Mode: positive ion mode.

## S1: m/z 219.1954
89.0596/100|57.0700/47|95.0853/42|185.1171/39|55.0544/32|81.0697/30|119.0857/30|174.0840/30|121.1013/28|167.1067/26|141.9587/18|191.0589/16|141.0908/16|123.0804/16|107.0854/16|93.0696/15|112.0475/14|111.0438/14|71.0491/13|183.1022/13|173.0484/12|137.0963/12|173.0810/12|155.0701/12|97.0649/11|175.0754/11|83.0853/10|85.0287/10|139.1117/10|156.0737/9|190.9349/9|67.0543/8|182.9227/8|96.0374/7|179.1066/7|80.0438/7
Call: Composition C12H27O3+; not identified further. Confidence 0.92. RT = 467 s.
Fragment ions: 139.1117 C9H15O+ (C3H12O2 lost); 121.1013 C9H13+ (C3H14O3 lost); 107.0854 C8H11+ (C4H16O3 lost); 97.0649 C6H9O+ (C6H18O2 lost); 95.0853 C7H11+ (C5H16O3 lost); 93.0696 C7H9+ (C5H18O3 lost); 83.0853 C6H11+ (C6H16O3 lost); 81.0697 C6H9+ (C6H18O3 lost); 71.0491 C4H7O+ (C8H20O2 lost); 67.0543 C5H7+ (C7H20O3 lost); 57.0700 C4H9+ (C8H18O3 lost); 55.0544 C4H7+ (C8H20O3 lost)
Ranked candidates for C12H26O3 [M+H]+: 0.32 8,8-Dimethoxy-2,6-dimethyl-2-octanol, COC(CC(C)CCCC(C)(C)O)OC; 0.05 CCCCOC(OCC(C)C)C(C)(C)O; 0.03 CC(CCC(O)C(C)(C)O)CC(C)(C)O (in silico); 0.60 none of these

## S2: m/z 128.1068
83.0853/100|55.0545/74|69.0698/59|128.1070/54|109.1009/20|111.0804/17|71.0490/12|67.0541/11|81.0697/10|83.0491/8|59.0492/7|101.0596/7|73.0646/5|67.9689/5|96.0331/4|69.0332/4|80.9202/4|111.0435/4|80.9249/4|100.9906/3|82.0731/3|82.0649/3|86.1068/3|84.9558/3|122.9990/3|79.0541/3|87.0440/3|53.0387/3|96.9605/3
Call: Composition C7H14NO+; not identified further. Confidence 0.99. RT = 468 s.
Fragment ions: 128.1070 precursor; 111.0804 C7H11O+ (NH3 lost); 83.0853 C6H11+ (CH3NO lost); 83.0491 C5H7O+ (C2H7N lost); 81.0697 C6H9+ (CH5NO lost); 73.0646 C4H9O+ (C3H5N lost); 71.0490 C4H7O+ (C3H7N lost); 69.0698 C5H9+ (C2H5NO lost); 67.0541 C5H7+ (C2H7NO lost); 59.0492 C3H7O+ (C4H7N lost); 55.0545 C4H7+ (C3H7NO lost)

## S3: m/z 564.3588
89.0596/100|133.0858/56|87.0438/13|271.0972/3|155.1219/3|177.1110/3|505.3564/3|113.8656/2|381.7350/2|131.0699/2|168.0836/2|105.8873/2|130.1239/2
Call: C24H50O13, seen as [M+NH4]+; assigned to dodecaethylene glycol, OCCOCCOCCOCCOCCOCCOCCOCCOCCOCCOCCOCCO. Class: Organooxygen compounds. Confidence 0.95. RT = 469 s.
Fragment ions: 133.0858 C6H13O3+; 89.0596 C4H9O2+; 87.0438 C4H7O2+
Ranked candidates for C24H50O13 [M+NH4]+: 0.95 dodecaethylene glycol, OCCOCCOCCOCCOCCOCCOCCOCCOCCOCCOCCOCCO; 0.05 none of these

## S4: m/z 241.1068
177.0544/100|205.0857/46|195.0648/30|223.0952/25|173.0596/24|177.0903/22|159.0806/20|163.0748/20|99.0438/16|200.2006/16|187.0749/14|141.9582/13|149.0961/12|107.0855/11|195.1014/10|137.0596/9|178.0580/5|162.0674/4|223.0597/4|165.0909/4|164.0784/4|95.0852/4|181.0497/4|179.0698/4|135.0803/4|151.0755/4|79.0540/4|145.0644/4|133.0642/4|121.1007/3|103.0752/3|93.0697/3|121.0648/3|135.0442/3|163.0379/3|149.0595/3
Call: Likely formula C12H16O5 ([M+H]+, ion C12H17O5+). Confidence 0.99. RT = 469 s.
Fragment ions: 205.0857 C12H13O3+ (2 H2O lost); 195.1014 C11H15O3+ (CH2O2 lost); 195.0648 C10H11O4+ (C2H6O lost); 187.0749 C12H11O2+ (3 H2O lost); 177.0903 C11H13O2+ (CH2O2 + H2O lost); 177.0544 C10H9O3+ (C2H8O2 lost); 173.0596 C11H9O2+ (CH8O3 lost); 165.0909 C10H13O2+ (C2H4O3 lost); 163.0748 C10H11O2+ (C2H6O3 lost); 159.0806 C11H11O+ (CH6O4 lost); 149.0961 C10H13O+ (C2H4O4 lost); 137.0596 C8H9O2+ (C4H8O3 lost); 107.0855 C8H11+ (C4H6O5 lost); 99.0438 C5H7O2+ (C7H10O3 lost)

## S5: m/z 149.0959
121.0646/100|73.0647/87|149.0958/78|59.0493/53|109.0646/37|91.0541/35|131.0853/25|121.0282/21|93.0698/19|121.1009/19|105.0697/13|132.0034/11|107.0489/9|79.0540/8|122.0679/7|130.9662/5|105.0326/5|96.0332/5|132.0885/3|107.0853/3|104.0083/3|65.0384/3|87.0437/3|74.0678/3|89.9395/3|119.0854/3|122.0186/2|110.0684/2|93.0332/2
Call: Composition C10H13O+; not identified further. Confidence 1.00. RT = 470 s.
Fragment ions: 149.0958 precursor; 131.0853 C10H11+ (H2O lost); 121.1009 C9H13+ (CO lost); 121.0646 C8H9O+ (C2H4 lost); 109.0646 C7H9O+ (C3H4 lost); 107.0489 C7H7O+ (C3H6 lost); 105.0697 C8H9+ (C2H4O lost); 105.0326 C7H5O+ (C3H8 lost); 93.0698 C7H9+ (C3H4O lost); 91.0541 C7H7+ (C3H6O lost); 79.0540 C6H7+ (C4H6O lost); 73.0647 C4H9O+ (C6H4 lost); 59.0493 C3H7O+ (C7H6 lost)

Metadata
The study covers: Bacteria, Fungi
MS platform: Q Exactive Plus
Preparation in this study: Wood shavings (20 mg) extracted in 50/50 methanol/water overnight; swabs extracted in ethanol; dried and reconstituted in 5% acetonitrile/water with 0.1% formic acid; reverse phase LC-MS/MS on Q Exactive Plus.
Method: reverse phase LC-MS/MS, Q Exactive Plus
Extract: 50% methanol soak
Material: wood shavings extract
Dataset: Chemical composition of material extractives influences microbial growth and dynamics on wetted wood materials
Keywords: metabolomics, built environment, wood
Repository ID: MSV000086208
